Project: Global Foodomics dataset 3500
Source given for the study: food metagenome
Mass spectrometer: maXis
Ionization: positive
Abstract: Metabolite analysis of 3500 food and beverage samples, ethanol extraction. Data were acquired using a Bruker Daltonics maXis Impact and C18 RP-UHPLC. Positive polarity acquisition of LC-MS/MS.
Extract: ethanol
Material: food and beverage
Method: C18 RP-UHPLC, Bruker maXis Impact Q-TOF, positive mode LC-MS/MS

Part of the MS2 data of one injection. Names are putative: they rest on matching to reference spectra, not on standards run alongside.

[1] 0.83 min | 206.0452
81.0719 / 5
104.0496 / 4 C7H6N+
105.0327 / 10
123.0826 / 3
132.0453 / 33 C8H6NO+ loss of C2H2O3
133.0284 / 5
133.0463 / 4
150.0571 / 9
160.0398 / 91 C9H6NO2+ loss of CH2O2
161.0409 / 5
178.0502 / 100 C9H8NO3+ loss of CO
179.0555 / 17
What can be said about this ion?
Level 2: xanthurenic acid | C10H7NO4 | [M+H]+ | O=C(O)c1cc(O)c2cccc(O)c2n1

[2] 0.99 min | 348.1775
74.0620 / 9
84.0436 / 5 C4H6NO+
86.0965 / 6 C5H12N+
88.0399 / 7 C3H6NO2+
100.0757 / 7 C5H10NO+
111.0568 / 4
113.0759 / 4
126.0556 / 35 C6H8NO2+
127.0597 / 6
129.0660 / 12 C5H9N2O2+
132.1024 / 13 C6H14NO2+
144.0658 / 100 C6H10NO3+
145.0706 / 6
153.0664 / 8 C7H9N2O2+
154.0531 / 7
171.0796 / 4
189.0875 / 34 C7H13N2O4+
197.1268 / 6
215.1356 / 5
217.0824 / 11 C8H13N2O5+
233.1484 / 10
243.1351 / 6 C11H19N2O4+
330.1718 / 4
Annotation?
Likely formula C14H25N3O7 ([M+H]+, ion C14H26N3O7+).
Chance of each structure for C14H25N3O7 [M+H]+: Asp-Thr-Leu, CC(C)CC(NC(=O)C(NC(=O)C(N)CC(=O)O)C(C)O)C(=O)O, p=0.10; Asp-Thr-Ile, CCC(C)C(NC(=O)C(NC(=O)C(N)CC(=O)O)C(C)O)C(=O)O, p=0.08; none of these, p=0.82

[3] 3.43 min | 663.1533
140.0693 / 3
185.0425 / 8 C6H10NaO5+
317.0667 / 6 C16H13O7+
338.0399 / 8
339.0491 / 23 C16H12NaO7+
340.0508 / 4
417.0672 / 5 C16H17O13+
501.1010 / 100 C22H22NaO12+
502.1060 / 25
503.1057 / 6
517.0667 / 3
663.1544 / 70 C28H32NaO17+ (precursor)
What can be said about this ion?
Isorhamnetin-3,7-di-O-glucoside, COc1cc(-c2oc3cc(OC4OC(CO)C(O)C(O)C4O)cc(O)c3c(=O)c2OC2OC(CO)C(O)C(O)C2O)ccc1O or a close isomer (C28H32O17, [M+Na]+).
Chance of each structure for C28H32O17 [M+Na]+: Isorhamnetin-3,7-di-O-glucoside, COc1cc(-c2oc3cc(OC4OC(CO)C(O)C(O)C4O)cc(O)c3c(=O)c2OC2OC(CO)C(O)C(O)C2O)ccc1O, p=0.11; COc1ccc(-c2cc(=O)c3c(O)c(OC4OC(CO)C(O)C(O)C4O)c(O)c(OC4OC(CO)C(O)C(O)C4O)c3o2)cc1, p=0.05; COc1cc(-c2oc3cc(O)cc(O)c3c(=O)c2OC2OC(CO)C(O)C(O)C2O)ccc1OC1OC(CO)C(O)C(O)C1O, p=0.04; none of these, p=0.80

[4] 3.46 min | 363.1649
81.0340 / 4
81.0708 / 8 C6H9+
93.0696 / 3
95.0859 / 3
107.0855 / 3
109.0293 / 9 C6H5O2+
109.1018 / 48 C8H13+
111.0397 / 2
113.0604 / 3
120.0822 / 4
125.0615 / 5
137.0965 / 100 C9H13O+
138.0995 / 10
139.1081 / 3
155.1072 / 17 C9H15O2+
165.0927 / 29
166.0982 / 3
183.1006 / 6
205.0847 / 3
309.1313 / 3
317.0633 / 3
What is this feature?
The ion is C16H27O9+.

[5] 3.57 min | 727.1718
97.0285 / 2
109.0304 / 3
127.0394 / 5 C6H7O3+
317.0664 / 100 C16H13O7+
318.0697 / 11
479.1179 / 10 C22H23O12+
480.1186 / 3
Which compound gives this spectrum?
Likely formula C31H34O20 ([M+H]+, ion C31H35O20+). Class: Flavonoids.

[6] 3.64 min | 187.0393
103.0546 / 9 C8H7+ loss of C3O3
115.0549 / 35 C9H7+ loss of C2O3
116.0592 / 5
131.0495 / 100 C9H7O+ loss of C2O2
132.0527 / 13
143.0501 / 5 C10H7O+ loss of CO2
187.0383 / 21 C11H7O3+ (precursor)
Identity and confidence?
The ion is C11H7O3+. Class: Coumarins and derivatives.

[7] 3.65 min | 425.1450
85.0288 / 5 C4H5O2+
143.0493 / 3
145.0502 / 2
175.0396 / 4
187.0393 / 100 C11H7O3+
188.0432 / 12
189.0180 / 2
191.0343 / 15 C10H7O4+
192.0359 / 4
203.0353 / 4 C11H7O4+
203.0702 / 5 C12H11O3+
217.0876 / 2
227.0704 / 9 C14H11O3+
245.0811 / 11 C14H13O4+
263.0920 / 29 C14H15O5+
264.0934 / 2
Which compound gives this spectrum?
Likely formula C20H24O10 ([M+H]+, ion C20H25O10+).
Chance of each structure for C20H24O10 [M+H]+: Apterin, CC(C)(OC1OC(CO)C(O)C(O)C1O)C1Oc2ccc3ccc(=O)oc3c2C1O, p=0.21; Smyrindioloside, CC(C)(OC1OC(CO)C(O)C(O)C1O)C1Oc2cc3oc(=O)ccc3cc2C1O, p=0.16; CC(C)(O)C1Oc2cc3oc(=O)ccc3cc2C1OC1OC(CO)C(O)C(O)C1O, p=0.15; CC(C)(O)C1Oc2ccc3ccc(=O)oc3c2C1OC1OC(CO)C(O)C(O)C1O (in silico), p=0.03; none of these, p=0.45

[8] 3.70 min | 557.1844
185.0419 / 5 C6H10NaO5+
231.0621 / 3
232.0709 / 6
233.0778 / 16
319.0298 / 6 C11H11O11+
394.1248 / 5
395.1310 / 100 C17H24NaO9+
396.1348 / 18
397.1324 / 5 C13H26NaO12+
557.1836 / 66 C23H34NaO14+ (precursor)
What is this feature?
Likely formula C23H34O14 ([M+Na]+, ion C23H34NaO14+).

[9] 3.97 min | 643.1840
185.0438 / 2
209.0774 / 2
227.0526 / 6 C8H12NaO6+
231.0621 / 3
232.0714 / 5
233.0792 / 26 C11H14NaO4+
234.0823 / 4
271.0449 / 7 C11H11O8+
394.1193 / 2
395.1312 / 94 C17H24NaO9+
396.1353 / 16
397.1383 / 2
437.1418 / 32 C19H26NaO10+
438.1447 / 7
439.1541 / 2
480.1267 / 2
481.1311 / 64 C20H26NaO12+
482.1336 / 13
483.1347 / 2
557.1849 / 8 C23H34NaO14+ loss of C3H2O3
599.1945 / 40 C25H36NaO15+ loss of CO2
600.1971 / 12
601.1981 / 2
643.1837 / 100 C26H36NaO17+ (precursor)
Best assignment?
Likely formula C26H36O17 ([M+Na]+, ion C26H36NaO17+).

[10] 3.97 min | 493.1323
86.0957 / 4
120.0822 / 2
132.1029 / 3
185.0420 / 7 C6H10NaO5+
219.0201 / 3
227.0536 / 3
267.0864 / 11 C13H15O6+
269.0672 / 3
287.0751 / 2
311.0743 / 4
313.0919 / 4 C14H17O8+
329.0854 / 100 C12H18NaO9+
330.0895 / 16
331.0907 / 5
347.0945 / 23 C12H20NaO10+
349.0928 / 3
431.1307 / 7 C20H24NaO9+ loss of CH2O3
433.1027 / 2
493.1332 / 55 C21H26NaO12+ (precursor)
What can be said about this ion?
Likely formula C21H26O12 ([M+Na]+, ion C21H26NaO12+).
Chance of each structure for C21H26O12 [M+Na]+: CC(O)(CC(=O)O)CC(=O)OCC1OC(OC(=O)C=Cc2ccc(O)cc2)C(O)C(O)C1O (in silico), p=0.07; CC(O)(CC(=O)O)CC(=O)OCC1OC(Oc2ccc(C=CC(=O)O)cc2)C(O)C(O)C1O (in silico), p=0.04; none of these, p=0.89

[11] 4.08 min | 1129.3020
271.0607 / 100 C15H11O5+
272.0642 / 15
273.0659 / 2
433.1135 / 7 C21H21O10+
565.1548 / 22
566.1585 / 6
What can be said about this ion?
The ion is C52H57O28+.
Chance of each structure for C26H28O14 [2M+H]+: Apiin, O=c1cc(-c2ccc(O)cc2)oc2cc(OC3OC(CO)C(O)C(O)C3OC3OCC(O)(CO)C3O)cc(O)c12, p=0.17; none of these, p=0.83

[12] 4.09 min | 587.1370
133.0504 / 6 C5H9O4+
201.0083 / 4
219.0173 / 4
271.0605 / 100 C15H11O5+
272.0637 / 10
293.0404 / 16
303.0359 / 3
309.0085 / 9 C9H9O12+
310.0157 / 4
317.0853 / 37 C11H18NaO9+
318.0869 / 3
327.0224 / 8
329.1492 / 3
345.0289 / 14 C7H14NaO14+
346.0406 / 3
355.1714 / 5
363.0383 / 11
369.0294 / 5
393.9699 / 5
413.9789 / 5
455.0981 / 4
471.0604 / 6
472.0589 / 4
475.9977 / 7
489.0727 / 3
558.0121 / 19
559.0180 / 5
587.1381 / 62 C26H28NaO14+ (precursor)
Identity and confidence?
Likely formula C26H28O14 ([M+Na]+, ion C26H28NaO14+).
Chance of each structure for C26H28O14 [M+Na]+: Apiin, O=c1cc(-c2ccc(O)cc2)oc2cc(OC3OC(CO)C(O)C(O)C3OC3OCC(O)(CO)C3O)cc(O)c12, p=0.30; none of these, p=0.70

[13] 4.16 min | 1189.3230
301.0716 / 100 C16H13O6+
302.0750 / 17
303.0777 / 3
463.1241 / 5 C22H23O11+
595.1658 / 25
596.1689 / 7
Which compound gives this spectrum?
The ion is C54H61O30+.

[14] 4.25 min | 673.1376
137.0964 / 8 C9H13O+
147.0455 / 5
155.1075 / 4
165.0923 / 18 C10H13O2+
183.1003 / 4 C8H16NaO3+
271.0614 / 100 C15H11O5+
272.0646 / 16
273.0692 / 5
293.0440 / 19 C17H9O5+
299.0740 / 7 C11H16NaO8+
309.0118 / 5
317.0836 / 4
327.0175 / 5 C7H12NaO13+
327.1440 / 10 C16H23O7+
345.0300 / 7 C9H13O14+
345.1617 / 4
359.0957 / 9 C13H20NaO10+
363.0389 / 6 C7H16NaO15+
403.0839 / 13
497.1017 / 4
541.1017 / 20
542.0991 / 5
587.1373 / 9 C26H28NaO14+ loss of C3H2O3
603.1022 / 10
629.1463 / 16
630.1540 / 4
645.1086 / 4
673.1378 / 47 C29H30NaO17+ (precursor)
Identity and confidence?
Likely formula C29H30O17 ([M+Na]+, ion C29H30NaO17+).

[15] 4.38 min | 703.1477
165.0902 / 5
301.0713 / 55 C16H13O6+
302.0756 / 8
317.0847 / 9 C11H18NaO9+
323.0529 / 100 C16H12NaO6+
324.0564 / 17
339.0190 / 2
340.0266 / 2
359.0981 / 9 C15H19O10+
375.0411 / 4
385.0757 / 4 C14H18NaO11+
393.0508 / 3
395.0748 / 2
403.0834 / 7 C23H15O7+
441.0576 / 2
509.1089 / 3
527.1224 / 3
617.1475 / 25 C27H30NaO15+ loss of C3H2O3
618.1481 / 9
619.1545 / 3
633.1124 / 5 C28H25O17+ loss of C2H7NaO
659.1552 / 19
660.1639 / 8
661.1695 / 3
675.1207 / 4 C28H28NaO18+ loss of C2H4
685.1379 / 5 C30H30NaO17+ loss of H2O
686.1341 / 2
703.1479 / 60 C30H32NaO18+ (precursor)
What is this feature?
Likely formula C30H32O18 ([M+Na]+, ion C30H32NaO18+).
Chance of each structure for C30H32O18 [M+Na]+: COc1ccc(-c2cc(=O)c3c(O)cc(OC4OC(COC(=O)CC(=O)O)C(O)C(O)C4OC4OCC(O)(CO)C4O)cc3o2)cc1O (in silico), p=0.14; Chrysoeriol 7-O-(6''-malonyl-apiosyl-glucoside), COc1cc(-c2cc(=O)c3c(O)cc(OC4OC(COC(=O)CC(=O)O)C(O)C(O)C4OC4OCC(O)(CO)C4O)cc3o2)ccc1O, p=0.11; none of these, p=0.75

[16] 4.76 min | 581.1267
119.0488 / 3
147.0450 / 64 C9H7O2+
148.0485 / 7
169.0264 / 8 C9H6NaO2+
187.0370 / 11 C9H8NaO3+
191.0309 / 3
203.0029 / 3
209.0436 / 6
221.0138 / 3
253.0321 / 10 C9H10NaO7+
313.0676 / 3
331.0787 / 21 C15H16NaO7+
332.0824 / 4
355.0803 / 5 C17H16NaO7+
365.0542 / 3
373.0899 / 100 C17H18NaO8+
374.0942 / 18
375.0933 / 4
391.1009 / 11 C17H20NaO9+
399.0698 / 9 C18H16NaO9+
417.0795 / 78 C18H18NaO10+
418.0828 / 18
435.0891 / 7 C18H20NaO11+
493.1430 / 4
495.1272 / 5 C24H24NaO10+ loss of C3H2O3
537.1354 / 18
538.1435 / 4
581.1263 / 63 C27H26NaO13+ (precursor)
Best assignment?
Likely formula C27H26O13 ([M+Na]+, ion C27H26NaO13+).
Chance of each structure for C27H26O13 [M+Na]+: O=C(O)CC(=O)OCC1OC(OC(=O)C=Cc2ccc(O)cc2)C(O)C(OC(=O)C=Cc2ccc(O)cc2)C1O (in silico), p=0.09; O=C(O)CC(=O)OCC1OC(OC(=O)C=Cc2ccc(O)cc2)C(OC(=O)C=Cc2ccc(O)cc2)C(O)C1O (in silico), p=0.06; O=C(O)CC(=O)OCC1OC(OC(=O)C=Cc2ccc(O)cc2)C(O)C(O)C1OC(=O)C=Cc1ccc(O)cc1 (in silico), p=0.03; none of these, p=0.82

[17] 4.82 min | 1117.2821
109.0291 / 2
127.0389 / 6 C6H7O3+
147.0446 / 72 C9H7O2+
148.0477 / 6
165.0548 / 13 C9H9O3+
291.0867 / 4
377.0851 / 2
395.0972 / 100 C18H19O10+
396.1016 / 18
397.1053 / 2
What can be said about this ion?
Likely formula C27H26O13 ([2M+H]+, ion C54H53O26+). Another ion of the same compound would help confirm this.

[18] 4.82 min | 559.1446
109.0294 / 3
119.0500 / 3
127.0393 / 5 C6H7O3+
147.0444 / 100 C9H7O2+
148.0482 / 10
165.0552 / 6 C9H9O3+
291.0872 / 4
395.0973 / 12 C18H19O10+
396.1003 / 3
Best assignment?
Likely formula C27H26O13 ([M+H]+, ion C27H27O13+).
Chance of each structure for C27H26O13 [M+H]+: O=C(O)CC(=O)OCC1OC(OC(=O)C=Cc2ccc(O)cc2)C(O)C(OC(=O)C=Cc2ccc(O)cc2)C1O (in silico), p=0.17; O=C(O)CC(=O)OCC1OC(OC(=O)C=Cc2ccc(O)cc2)C(OC(=O)C=Cc2ccc(O)cc2)C(O)C1O (in silico), p=0.03; none of these, p=0.80

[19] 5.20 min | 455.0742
97.0658 / 2
99.0424 / 2
123.0799 / 5
147.0450 / 5 C9H7O2+
179.0687 / 2
193.0834 / 2
197.0802 / 3
207.1006 / 2
209.0774 / 5
216.0437 / 2
217.0488 / 4
219.0557 / 2
237.1085 / 3
237.1484 / 2
239.0320 / 100 C12H8NaO4+
239.0888 / 4
240.0372 / 11
254.0350 / 9
256.0315 / 3
257.0407 / 13
263.0402 / 12
267.1231 / 2
Best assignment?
The ion is C24H16NaO8+. Class: Coumarins and derivatives.
